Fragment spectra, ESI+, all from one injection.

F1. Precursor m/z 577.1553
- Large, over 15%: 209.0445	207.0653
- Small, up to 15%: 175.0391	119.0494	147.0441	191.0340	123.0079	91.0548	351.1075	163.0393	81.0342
The ion is C27H29O14+. Energy setting: 27.5.
Annotated peaks: 119.0494 C8H7O+; 147.0441 C9H7O2+; 175.0391 C10H7O3+; 207.0653 C11H11O4+; 209.0445 C10H9O5+

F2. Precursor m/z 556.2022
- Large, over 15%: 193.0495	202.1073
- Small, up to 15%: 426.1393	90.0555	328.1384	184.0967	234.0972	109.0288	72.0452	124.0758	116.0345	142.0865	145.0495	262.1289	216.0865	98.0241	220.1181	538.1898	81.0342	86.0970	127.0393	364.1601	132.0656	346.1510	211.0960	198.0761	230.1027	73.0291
The ion is C25H34NO13+. Energy setting: 27.5.
Annotated peaks: 72.0452 C3H6NO+; 90.0555 C3H8NO2+; 109.0288 C6H5O2+; 116.0345 C4H6NO3+; 124.0758 C7H10NO+; 184.0967 C9H14NO3+; 193.0495 C10H9O4+; 202.1073 C9H16NO4+; 234.0972 C9H16NO6+; 328.1384 C15H22NO7+; 426.1393 C19H24NO10+

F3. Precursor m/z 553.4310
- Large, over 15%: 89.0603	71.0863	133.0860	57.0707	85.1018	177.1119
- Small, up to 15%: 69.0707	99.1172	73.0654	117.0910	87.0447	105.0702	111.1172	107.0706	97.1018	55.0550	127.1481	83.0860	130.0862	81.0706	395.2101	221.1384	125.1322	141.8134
The ion is C29H61O9+. Energy setting: 27.5.
Annotated peaks: 57.0707 C4H9+; 69.0707 C5H9+; 71.0863 C5H11+; 73.0654 C4H9O+; 85.1018 C6H13+; 87.0447 C4H7O2+; 89.0603 C4H9O2+; 99.1172 C7H15+; 105.0702 C8H9+; 111.1172 C8H15+; 117.0910 C6H13O2+; 133.0860 C6H13O3+; 177.1119 C8H17O4+

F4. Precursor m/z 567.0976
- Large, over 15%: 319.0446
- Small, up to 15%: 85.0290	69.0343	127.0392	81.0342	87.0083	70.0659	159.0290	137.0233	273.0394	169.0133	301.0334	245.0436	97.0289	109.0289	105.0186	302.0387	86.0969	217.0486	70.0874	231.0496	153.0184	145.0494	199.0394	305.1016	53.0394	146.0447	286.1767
Ion C24H23O16+, likely [M+H]+ of C24H22O16; structure open. Energy setting: 27.5.
Chance of each structure for C24H22O16 [M+H]+: O=C(O)CC(=O)OCC1OC(Oc2c(-c3ccc(O)c(O)c3)oc3c(O)c(O)cc(O)c3c2=O)C(O)C(O)C1O (in silico) (0.05); O=C(O)CC(=O)OCC1OC(Oc2c(-c3ccc(O)c(O)c3)oc3cc(O)c(O)c(O)c3c2=O)C(O)C(O)C1O (in silico) (0.05); none of these (0.90)
Annotated peaks: 69.0343 C4H5O+; 81.0342 C5H5O+; 85.0290 C4H5O2+; 87.0083 C3H3O3+; 127.0392 C6H7O3+; 137.0233 C7H5O3+; 159.0290 C6H7O5+; 169.0133 C7H5O5+; 273.0394 C14H9O6+; 319.0446 C15H11O8+

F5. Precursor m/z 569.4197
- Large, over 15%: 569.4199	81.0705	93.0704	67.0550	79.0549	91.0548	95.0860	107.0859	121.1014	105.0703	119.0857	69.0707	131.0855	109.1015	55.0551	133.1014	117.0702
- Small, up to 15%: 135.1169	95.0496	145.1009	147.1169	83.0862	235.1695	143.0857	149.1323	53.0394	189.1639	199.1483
The ion is C36H57O5+. Energy setting: 27.5.
Annotated peaks: 53.0394 C4H5+; 55.0551 C4H7+; 67.0550 C5H7+; 69.0707 C5H9+; 79.0549 C6H7+; 81.0705 C6H9+; 83.0862 C6H11+; 91.0548 C7H7+; 93.0704 C7H9+; 95.0496 C6H7O+; 95.0860 C7H11+; 105.0703 C8H9+; 107.0859 C8H11+; 109.1015 C8H13+; 117.0702 C9H9+; 119.0857 C9H11+; 121.1014 C9H13+; 131.0855 C10H11+; 133.1014 C10H13+; 135.1169 C10H15+; 143.0857 C11H11+; 145.1009 C11H13+; 147.1169 C11H15+; 149.1323 C11H17+; 189.1639 C14H21+; 199.1483 C15H19+; 235.1695 C15H23O2+; 569.4199 C36H57O5+ precursor

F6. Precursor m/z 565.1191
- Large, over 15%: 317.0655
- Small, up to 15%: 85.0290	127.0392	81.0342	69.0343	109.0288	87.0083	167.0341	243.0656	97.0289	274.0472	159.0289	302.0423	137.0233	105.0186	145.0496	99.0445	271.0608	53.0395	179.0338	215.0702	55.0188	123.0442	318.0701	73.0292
[M+H]+ of C25H24O15: Isorhamnetin 3-(6''-malonylglucoside), COc1cc(-c2oc3cc(O)cc(O)c3c(=O)c2OC2OC(COC(=O)CC(=O)O)C(O)C(O)C2O)ccc1O, or an isomer much like it. Class: Flavonoids. Energy setting: 27.5.
Chance of each structure for C25H24O15 [M+H]+: Isorhamnetin 3-(6''-malonylglucoside), COc1cc(-c2oc3cc(O)cc(O)c3c(=O)c2OC2OC(COC(=O)CC(=O)O)C(O)C(O)C2O)ccc1O (0.48); none of these (0.52)
Annotated peaks: 69.0343 C4H5O+; 81.0342 C5H5O+; 85.0290 C4H5O2+; 87.0083 C3H3O3+; 109.0288 C6H5O2+; 127.0392 C6H7O3+; 317.0655 C16H13O7+

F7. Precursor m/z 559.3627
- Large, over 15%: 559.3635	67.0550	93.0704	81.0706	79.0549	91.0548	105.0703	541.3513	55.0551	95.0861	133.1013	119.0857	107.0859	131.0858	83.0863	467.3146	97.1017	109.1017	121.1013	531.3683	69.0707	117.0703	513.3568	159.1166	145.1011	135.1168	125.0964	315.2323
The ion is C33H51O7+. Energy setting: 27.5.
Annotated peaks: 55.0551 C4H7+; 67.0550 C5H7+; 69.0707 C5H9+; 79.0549 C6H7+; 81.0706 C6H9+; 83.0863 C6H11+; 91.0548 C7H7+; 93.0704 C7H9+; 95.0861 C7H11+; 97.1017 C7H13+; 105.0703 C8H9+; 107.0859 C8H11+; 109.1017 C8H13+; 117.0703 C9H9+; 119.0857 C9H11+; 121.1013 C9H13+; 125.0964 C8H13O+; 131.0858 C10H11+; 133.1013 C10H13+; 135.1168 C10H15+; 145.1011 C11H13+; 159.1166 C12H15+; 315.2323 C21H31O2+; 467.3146 C30H43O4+ (C3H8O3 lost); 513.3568 C32H49O5+ (CH2O2 lost); 531.3683 C32H51O6+ (CO lost); 541.3513 C33H49O6+ (H2O lost); 559.3635 C33H51O7+ precursor

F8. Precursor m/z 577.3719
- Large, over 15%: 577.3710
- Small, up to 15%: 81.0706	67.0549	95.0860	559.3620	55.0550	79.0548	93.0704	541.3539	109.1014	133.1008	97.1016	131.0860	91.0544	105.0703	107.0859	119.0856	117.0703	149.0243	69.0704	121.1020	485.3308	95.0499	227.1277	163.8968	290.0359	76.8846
The ion is C33H53O8+. Energy setting: 27.5.
Annotated peaks: 55.0550 C4H7+; 67.0549 C5H7+; 69.0704 C5H9+; 79.0548 C6H7+; 81.0706 C6H9+; 91.0544 C7H7+; 93.0704 C7H9+; 95.0499 C6H7O+; 95.0860 C7H11+; 97.1016 C7H13+; 105.0703 C8H9+; 107.0859 C8H11+; 109.1014 C8H13+; 117.0703 C9H9+; 119.0856 C9H11+; 121.1020 C9H13+; 131.0860 C10H11+; 133.1008 C10H13+; 149.0243 C8H5O3+; 227.1277 C12H19O4+; 541.3539 C33H49O6+ (2 H2O lost); 559.3620 C33H51O7+ (H2O lost); 577.3710 C33H53O8+ precursor

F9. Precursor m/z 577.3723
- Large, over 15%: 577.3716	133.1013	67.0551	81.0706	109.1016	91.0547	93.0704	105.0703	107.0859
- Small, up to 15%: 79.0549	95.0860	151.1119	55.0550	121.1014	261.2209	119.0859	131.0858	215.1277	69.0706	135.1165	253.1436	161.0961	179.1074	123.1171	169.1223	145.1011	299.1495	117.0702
The ion is C33H53O8+. Energy setting: 27.5.
Annotated peaks: 55.0550 C4H7+; 67.0551 C5H7+; 69.0706 C5H9+; 79.0549 C6H7+; 81.0706 C6H9+; 91.0547 C7H7+; 93.0704 C7H9+; 95.0860 C7H11+; 105.0703 C8H9+; 107.0859 C8H11+; 109.1016 C8H13+; 117.0702 C9H9+; 119.0859 C9H11+; 121.1014 C9H13+; 123.1171 C9H15+; 131.0858 C10H11+; 133.1013 C10H13+; 135.1165 C10H15+; 145.1011 C11H13+; 151.1119 C10H15O+; 161.0961 C11H13O+; 169.1223 C10H17O2+; 179.1074 C11H15O2+; 215.1277 C11H19O4+; 253.1436 C14H21O4+; 261.2209 C18H29O+; 299.1495 C15H23O6+; 577.3716 C33H53O8+ precursor

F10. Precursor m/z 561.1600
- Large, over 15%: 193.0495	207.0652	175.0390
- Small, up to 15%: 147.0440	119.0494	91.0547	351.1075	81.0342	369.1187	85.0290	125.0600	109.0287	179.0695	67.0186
The ion is C27H29O13+. Energy setting: 27.5.
Annotated peaks: 91.0547 C7H7+; 119.0494 C8H7O+; 147.0440 C9H7O2+; 175.0390 C10H7O3+; 193.0495 C10H9O4+; 207.0652 C11H11O4+; 351.1075 C17H19O8+

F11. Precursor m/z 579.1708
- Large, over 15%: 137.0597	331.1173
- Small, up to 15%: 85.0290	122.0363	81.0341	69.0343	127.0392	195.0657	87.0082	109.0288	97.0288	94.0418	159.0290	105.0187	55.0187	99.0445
Ion C27H31O14+, likely [M+H]+ of C27H30O14; structure open. Energy setting: 27.5.
Annotated peaks: 85.0290 C4H5O2+; 137.0597 C8H9O2+; 331.1173 C18H19O6+

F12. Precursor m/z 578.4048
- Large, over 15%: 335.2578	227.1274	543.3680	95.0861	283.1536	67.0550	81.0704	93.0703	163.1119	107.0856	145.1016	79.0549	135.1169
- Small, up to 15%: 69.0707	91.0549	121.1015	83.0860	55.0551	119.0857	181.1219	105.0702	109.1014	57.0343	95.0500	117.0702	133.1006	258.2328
Ion C33H56NO7+, likely [M+NH4]+ of C33H52O7; structure open. Energy setting: 27.5.
Annotated peaks: 55.0551 C4H7+; 57.0343 C3H5O+; 67.0550 C5H7+; 69.0707 C5H9+; 79.0549 C6H7+; 81.0704 C6H9+; 83.0860 C6H11+; 91.0549 C7H7+; 93.0703 C7H9+; 95.0500 C6H7O+; 95.0861 C7H11+; 105.0702 C8H9+; 107.0856 C8H11+; 109.1014 C8H13+; 117.0702 C9H9+; 119.0857 C9H11+; 121.1015 C9H13+; 133.1006 C10H13+; 135.1169 C10H15+; 145.1016 C11H13+; 163.1119 C11H15O+; 181.1219 C11H17O2+; 227.1274 C12H19O4+; 283.1536 C15H23O5+; 335.2578 C21H35O3+; 543.3680 C33H51O6+ (H2O + NH3 lost)

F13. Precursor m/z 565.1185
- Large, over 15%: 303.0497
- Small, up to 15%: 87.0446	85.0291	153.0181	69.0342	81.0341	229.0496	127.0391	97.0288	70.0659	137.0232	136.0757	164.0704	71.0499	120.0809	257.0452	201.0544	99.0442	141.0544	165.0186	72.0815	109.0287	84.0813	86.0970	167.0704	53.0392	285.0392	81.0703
The ion is C25H25O15+. Energy setting: 27.5.
Annotated peaks: 69.0342 C4H5O+; 81.0341 C5H5O+; 85.0291 C4H5O2+; 87.0446 C4H7O2+; 97.0288 C5H5O2+; 127.0391 C6H7O3+; 153.0181 C7H5O4+; 229.0496 C13H9O4+; 303.0497 C15H11O7+

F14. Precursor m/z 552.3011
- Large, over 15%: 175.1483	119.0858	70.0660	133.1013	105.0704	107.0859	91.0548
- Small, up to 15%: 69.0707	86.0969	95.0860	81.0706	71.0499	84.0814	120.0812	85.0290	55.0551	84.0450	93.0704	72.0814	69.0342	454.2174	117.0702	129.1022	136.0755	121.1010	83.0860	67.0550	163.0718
The ion is C25H46NO12+. Energy setting: 27.5.
Annotated peaks: 55.0551 C4H7+; 67.0550 C5H7+; 69.0342 C4H5O+; 69.0707 C5H9+; 71.0499 C4H7O+; 81.0706 C6H9+; 83.0860 C6H11+; 85.0290 C4H5O2+; 91.0548 C7H7+; 93.0704 C7H9+; 95.0860 C7H11+; 105.0704 C8H9+; 107.0859 C8H11+; 117.0702 C9H9+; 119.0858 C9H11+; 121.1010 C9H13+; 133.1013 C10H13+; 175.1483 C13H19+

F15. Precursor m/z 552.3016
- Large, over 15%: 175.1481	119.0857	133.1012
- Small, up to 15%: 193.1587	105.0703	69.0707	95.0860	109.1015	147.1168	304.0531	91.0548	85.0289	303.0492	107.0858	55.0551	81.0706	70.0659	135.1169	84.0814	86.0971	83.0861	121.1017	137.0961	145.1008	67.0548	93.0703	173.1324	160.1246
Ion C25H46NO12+, likely [M+NH4]+ of C25H42O12; structure open. Class: Prenol lipids. Energy setting: 27.5.
Chance of each structure for C25H42O12 [M+NH4]+: CC1=C(C=CC(C)OC2OC(CO)C(O)C(O)C2O)C(C)(C)CC(OC2OC(CO)C(O)C(O)C2O)C1 (0.23); 3-hydroxy-beta-ionol 3-[glucosyl-(1->6)-glucoside], CC1=C(C=CC(C)O)C(C)(C)CC(OC2OC(COC3OC(CO)C(O)C(O)C3O)C(O)C(O)C2O)C1 (0.06); none of these (0.71)
Annotated peaks: 69.0707 C5H9+; 95.0860 C7H11+; 105.0703 C8H9+; 109.1015 C8H13+; 119.0857 C9H11+; 133.1012 C10H13+; 175.1481 C13H19+; 193.1587 C13H21O+

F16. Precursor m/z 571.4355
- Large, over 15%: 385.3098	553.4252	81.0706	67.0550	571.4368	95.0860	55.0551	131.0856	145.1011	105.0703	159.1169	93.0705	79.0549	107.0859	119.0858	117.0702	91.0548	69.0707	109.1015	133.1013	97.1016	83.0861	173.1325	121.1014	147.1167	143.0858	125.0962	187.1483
The ion is C36H59O5+. Energy setting: 27.5.
Annotated peaks: 55.0551 C4H7+; 67.0550 C5H7+; 69.0707 C5H9+; 79.0549 C6H7+; 81.0706 C6H9+; 83.0861 C6H11+; 91.0548 C7H7+; 93.0705 C7H9+; 95.0860 C7H11+; 97.1016 C7H13+; 105.0703 C8H9+; 107.0859 C8H11+; 109.1015 C8H13+; 117.0702 C9H9+; 119.0858 C9H11+; 121.1014 C9H13+; 125.0962 C8H13O+; 131.0856 C10H11+; 133.1013 C10H13+; 143.0858 C11H11+; 145.1011 C11H13+; 147.1167 C11H15+; 159.1169 C12H15+; 173.1325 C13H17+; 187.1483 C14H19+; 385.3098 C26H41O2+; 553.4252 C36H57O4+ (H2O lost); 571.4368 C36H59O5+ precursor

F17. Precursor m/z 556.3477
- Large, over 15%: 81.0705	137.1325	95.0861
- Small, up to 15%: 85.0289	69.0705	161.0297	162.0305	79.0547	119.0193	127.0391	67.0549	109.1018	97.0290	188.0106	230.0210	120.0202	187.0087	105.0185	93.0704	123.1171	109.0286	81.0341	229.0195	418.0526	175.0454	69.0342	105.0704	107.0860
Ion C29H50NO9+, likely [M+NH4]+ of C29H46O9; structure open. Energy setting: 27.5.
Annotated peaks: 67.0549 C5H7+; 69.0342 C4H5O+; 69.0705 C5H9+; 79.0547 C6H7+; 81.0341 C5H5O+; 81.0705 C6H9+; 85.0289 C4H5O2+; 93.0704 C7H9+; 95.0861 C7H11+; 97.0290 C5H5O2+; 105.0185 C3H5O4+; 105.0704 C8H9+; 107.0860 C8H11+; 109.0286 C6H5O2+; 109.1018 C8H13+; 123.1171 C9H15+; 127.0391 C6H7O3+; 137.1325 C10H17+; 187.0087 C3H7O9+

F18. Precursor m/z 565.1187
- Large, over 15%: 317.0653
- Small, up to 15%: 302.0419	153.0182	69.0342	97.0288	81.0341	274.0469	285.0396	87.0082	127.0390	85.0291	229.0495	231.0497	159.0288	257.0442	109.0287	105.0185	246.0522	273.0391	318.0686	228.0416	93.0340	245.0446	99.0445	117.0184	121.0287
[M+H]+ of C25H24O15: Isorhamnetin 3-(6''-malonylglucoside), COc1cc(-c2oc3cc(O)cc(O)c3c(=O)c2OC2OC(COC(=O)CC(=O)O)C(O)C(O)C2O)ccc1O, or an isomer much like it. Class: Flavonoids. Energy setting: 27.5.
Chance of each structure for C25H24O15 [M+H]+: Isorhamnetin 3-(6''-malonylglucoside), COc1cc(-c2oc3cc(O)cc(O)c3c(=O)c2OC2OC(COC(=O)CC(=O)O)C(O)C(O)C2O)ccc1O (0.48); none of these (0.52)
Annotated peaks: 69.0342 C4H5O+; 81.0341 C5H5O+; 87.0082 C3H3O3+; 97.0288 C5H5O2+; 127.0390 C6H7O3+; 153.0182 C7H5O4+; 285.0396 C15H9O6+; 302.0419 C15H10O7+•; 317.0653 C16H13O7+

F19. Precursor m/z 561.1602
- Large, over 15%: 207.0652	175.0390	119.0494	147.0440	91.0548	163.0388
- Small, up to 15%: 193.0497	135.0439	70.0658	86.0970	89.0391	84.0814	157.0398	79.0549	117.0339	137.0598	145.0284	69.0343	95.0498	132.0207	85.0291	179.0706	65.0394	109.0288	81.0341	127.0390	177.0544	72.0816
The ion is C27H29O13+. Class: Organooxygen compounds. Energy setting: 27.5.
Annotated peaks: 91.0548 C7H7+; 119.0494 C8H7O+; 135.0439 C8H7O2+; 147.0440 C9H7O2+; 163.0388 C9H7O3+; 175.0390 C10H7O3+; 193.0497 C10H9O4+; 207.0652 C11H11O4+

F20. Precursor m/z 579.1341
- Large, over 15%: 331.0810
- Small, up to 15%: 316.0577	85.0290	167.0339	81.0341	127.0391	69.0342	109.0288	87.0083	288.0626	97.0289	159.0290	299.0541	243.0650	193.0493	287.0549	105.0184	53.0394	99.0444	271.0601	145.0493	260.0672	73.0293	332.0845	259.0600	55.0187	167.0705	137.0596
Ion C26H27O15+, likely [M+H]+ of C26H26O15; structure open. Class: Flavonoids. Energy setting: 27.5.
Chance of each structure for C26H26O15 [M+H]+: COc1cc(O)c2c(=O)c(OC3OC(COC(=O)CC(=O)O)C(O)C(O)C3O)c(-c3ccc(O)c(OC)c3)oc2c1 (in silico) (0.12); none of these (0.88)
Annotated peaks: 69.0342 C4H5O+; 81.0341 C5H5O+; 85.0290 C4H5O2+; 109.0288 C6H5O2+; 127.0391 C6H7O3+; 167.0339 C8H7O4+; 316.0577 C16H12O7+•; 331.0810 C17H15O7+

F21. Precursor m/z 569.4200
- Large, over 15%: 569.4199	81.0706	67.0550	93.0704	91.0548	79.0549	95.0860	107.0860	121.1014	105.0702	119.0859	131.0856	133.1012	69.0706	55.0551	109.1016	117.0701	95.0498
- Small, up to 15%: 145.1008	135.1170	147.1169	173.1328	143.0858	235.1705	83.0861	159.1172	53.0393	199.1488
The ion is C36H57O5+. Energy setting: 27.5.
Annotated peaks: 53.0393 C4H5+; 55.0551 C4H7+; 67.0550 C5H7+; 69.0706 C5H9+; 79.0549 C6H7+; 81.0706 C6H9+; 83.0861 C6H11+; 91.0548 C7H7+; 93.0704 C7H9+; 95.0498 C6H7O+; 95.0860 C7H11+; 105.0702 C8H9+; 107.0860 C8H11+; 109.1016 C8H13+; 117.0701 C9H9+; 119.0859 C9H11+; 121.1014 C9H13+; 131.0856 C10H11+; 133.1012 C10H13+; 135.1170 C10H15+; 143.0858 C11H11+; 145.1008 C11H13+; 147.1169 C11H15+; 159.1172 C12H15+; 173.1328 C13H17+; 199.1488 C15H19+; 569.4199 C36H57O5+ precursor

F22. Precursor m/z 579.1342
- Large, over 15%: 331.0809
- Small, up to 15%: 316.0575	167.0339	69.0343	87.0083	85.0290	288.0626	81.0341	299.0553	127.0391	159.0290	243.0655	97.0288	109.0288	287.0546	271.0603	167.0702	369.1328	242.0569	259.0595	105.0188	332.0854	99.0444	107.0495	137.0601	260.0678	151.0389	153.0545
Ion C26H27O15+, likely [M+H]+ of C26H26O15; structure open. Energy setting: 27.5.
Chance of each structure for C26H26O15 [M+H]+: COc1cc(O)c2c(=O)c(OC3OC(COC(=O)CC(=O)O)C(O)C(O)C3O)c(-c3ccc(O)c(OC)c3)oc2c1 (in silico) (0.12); none of these (0.88)
Annotated peaks: 69.0343 C4H5O+; 85.0290 C4H5O2+; 87.0083 C3H3O3+; 167.0339 C8H7O4+; 316.0575 C16H12O7+•; 331.0809 C17H15O7+

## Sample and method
Species named by the depositors: Hemerocallis fulva
Acquired on: Q Exactive
Study: Reference metabolome of Hemerocallis fulva, several tissues, redundant spectra removed
